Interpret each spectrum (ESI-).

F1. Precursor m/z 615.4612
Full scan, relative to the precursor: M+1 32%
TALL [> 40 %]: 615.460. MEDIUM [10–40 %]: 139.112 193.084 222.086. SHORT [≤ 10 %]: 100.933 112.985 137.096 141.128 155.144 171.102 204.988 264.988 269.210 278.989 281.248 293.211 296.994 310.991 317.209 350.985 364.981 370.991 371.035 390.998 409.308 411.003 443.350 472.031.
Ion C36H64NaO6-, likely [M+Na-2H]- of C36H66O6; structure open. This ion alone may not settle the call. (p = 0.90). tR 708 s. Energy setting: 35.
Peaks: m/z 112.985 C2H2NaO4-; m/z 137.096 C9H13O-; m/z 139.112 C9H15O-; m/z 141.128 C9H17O-; m/z 155.144 C10H19O-; m/z 171.102 C9H15O3-; m/z 193.084 C9H14NaO3-; m/z 269.210 C16H29O3-; m/z 281.248 C18H33O2-; m/z 293.211 C18H29O3-; m/z 317.209 C18H30NaO3-; m/z 443.350 C29H47O3-; m/z 615.460 precursor

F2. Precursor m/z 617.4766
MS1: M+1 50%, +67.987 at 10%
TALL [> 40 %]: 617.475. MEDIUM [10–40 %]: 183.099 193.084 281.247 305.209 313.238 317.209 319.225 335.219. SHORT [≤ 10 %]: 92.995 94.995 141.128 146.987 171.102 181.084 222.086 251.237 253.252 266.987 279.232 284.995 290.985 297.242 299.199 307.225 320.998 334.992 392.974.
Ion C36H66NaO6-, likely [M+Na-2H]- of C36H68O6; structure open. This ion alone may not settle the call. (p = 0.91). tR 725 s. Energy setting: 35.
Peaks: m/z 92.995 C3H2NaO2-; m/z 141.128 C9H17O-; m/z 171.102 C9H15O3-; m/z 181.084 C8H14NaO3-; m/z 183.099 C8H16NaO3-; m/z 193.084 C9H14NaO3-; m/z 251.237 C17H31O-; m/z 253.252 C17H33O-; m/z 279.232 C18H31O2-; m/z 281.247 C18H33O2-; m/z 297.242 C18H33O3-; m/z 299.199 C20H27O2-; m/z 305.209 C17H30NaO3-; m/z 307.225 C17H32NaO3-; m/z 313.238 C18H33O4-; m/z 317.209 C18H30NaO3-; m/z 319.225 C18H32NaO3-; m/z 335.219 C18H32NaO4-; m/z 617.475 precursor

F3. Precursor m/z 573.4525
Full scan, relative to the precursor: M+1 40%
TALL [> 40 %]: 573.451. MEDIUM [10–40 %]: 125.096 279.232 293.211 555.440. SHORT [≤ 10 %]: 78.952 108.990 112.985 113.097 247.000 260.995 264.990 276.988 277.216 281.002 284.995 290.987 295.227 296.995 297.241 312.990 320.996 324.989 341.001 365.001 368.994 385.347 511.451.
The ion is C36H61O5-. (p = 0.93). tR 733 s. Energy setting: 35.
Peaks: m/z 113.097 C7H13O-; m/z 125.096 C8H13O-; m/z 277.216 C18H29O2-; m/z 279.232 C18H31O2-; m/z 293.211 C18H29O3-; m/z 295.227 C18H31O3-; m/z 297.241 C18H33O3-; m/z 511.451 C35H59O2-; m/z 555.440 C36H59O4-; m/z 573.451 precursor

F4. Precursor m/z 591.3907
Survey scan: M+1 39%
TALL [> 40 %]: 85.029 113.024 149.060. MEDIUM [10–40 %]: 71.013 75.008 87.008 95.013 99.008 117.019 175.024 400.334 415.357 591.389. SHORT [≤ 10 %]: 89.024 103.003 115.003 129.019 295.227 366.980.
Ion C34H55O8-, likely [M-H]- of C34H56O8; structure open. Likely class: Prenol lipids. (p = 0.95). tR 743 s. Energy setting: 35.
Peaks: m/z 71.013 C3H3O2-; m/z 75.008 C2H3O3-; m/z 85.029 C4H5O2-; m/z 87.008 C3H3O3-; m/z 89.024 C3H5O3-; m/z 95.013 C5H3O2-; m/z 99.008 C4H3O3-; m/z 103.003 C3H3O4-; m/z 113.024 C5H5O3-; m/z 115.003 C4H3O4-; m/z 117.019 C4H5O4-; m/z 129.019 C5H5O4-; m/z 149.060 C9H9O2-; m/z 175.024 C6H7O6-; m/z 295.227 C18H31O3-; m/z 400.334 C27H44O2-•; m/z 415.357 C28H47O2-; m/z 591.389 precursor
Candidates for C34H56O8 [M-H]-, with the chance of each: Cc1c(OC2OC(C(=O)O)C(O)C(O)C2O)cc2c(c1C)OC(C)(CCCC(C)CCCC(C)CCCC(C)C)CC2 (in silico): 15%; something else: 85%

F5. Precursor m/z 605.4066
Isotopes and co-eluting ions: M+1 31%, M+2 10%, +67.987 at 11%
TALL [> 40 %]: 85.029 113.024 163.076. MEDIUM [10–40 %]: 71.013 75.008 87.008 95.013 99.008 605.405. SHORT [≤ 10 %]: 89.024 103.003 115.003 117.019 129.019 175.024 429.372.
Ion C35H57O8-, likely [M-H]- of C35H58O8; structure open. (p = 0.97). tR 746 s. Energy setting: 35.
Peaks: m/z 71.013 C3H3O2-; m/z 75.008 C2H3O3-; m/z 85.029 C4H5O2-; m/z 87.008 C3H3O3-; m/z 89.024 C3H5O3-; m/z 95.013 C5H3O2-; m/z 99.008 C4H3O3-; m/z 103.003 C3H3O4-; m/z 113.024 C5H5O3-; m/z 115.003 C4H3O4-; m/z 117.019 C4H5O4-; m/z 129.019 C5H5O4-; m/z 163.076 C10H11O2-; m/z 175.024 C6H7O6-; m/z 429.372 C29H49O2-; m/z 605.405 precursor
Candidates for C35H58O8 [M-H]-, with the chance of each: Cc1c(C)c2c(c(C)c1OC1OC(C(=O)O)C(O)C(O)C1O)CCC(C)(CCCC(C)CCCC(C)CCCC(C)C)O2 (in silico): 19%; something else: 81%

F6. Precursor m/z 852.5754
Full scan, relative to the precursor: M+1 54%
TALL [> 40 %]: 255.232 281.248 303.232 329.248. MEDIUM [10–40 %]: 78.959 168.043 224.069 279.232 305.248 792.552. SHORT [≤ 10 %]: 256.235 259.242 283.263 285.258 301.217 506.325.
The ion is C45H84NNaO10P-. This ion alone may not settle the call. (p = 0.91). tR 789 s. Energy setting: 35.
Peaks: m/z 78.959 O3P-; m/z 255.232 C16H31O2-; m/z 259.242 C19H31-; m/z 279.232 C18H31O2-; m/z 281.248 C18H33O2-; m/z 283.263 C18H35O2-; m/z 301.217 C20H29O2-; m/z 305.248 C20H33O2-; m/z 792.552 C45H79NO8P-

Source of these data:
Source: Homo sapiens
Instrument: Thermo Orbitrap Fusion Lumos Tribrid
Run details: clinical group: leukemia, short-term responder to CD19 CAR T therapy; method: reversed-phase negative; time: day 28 after CAR T infusion; material: bone marrow serum; treatment: CD19 CAR T cell therapy; outcome: Short term responders
Title: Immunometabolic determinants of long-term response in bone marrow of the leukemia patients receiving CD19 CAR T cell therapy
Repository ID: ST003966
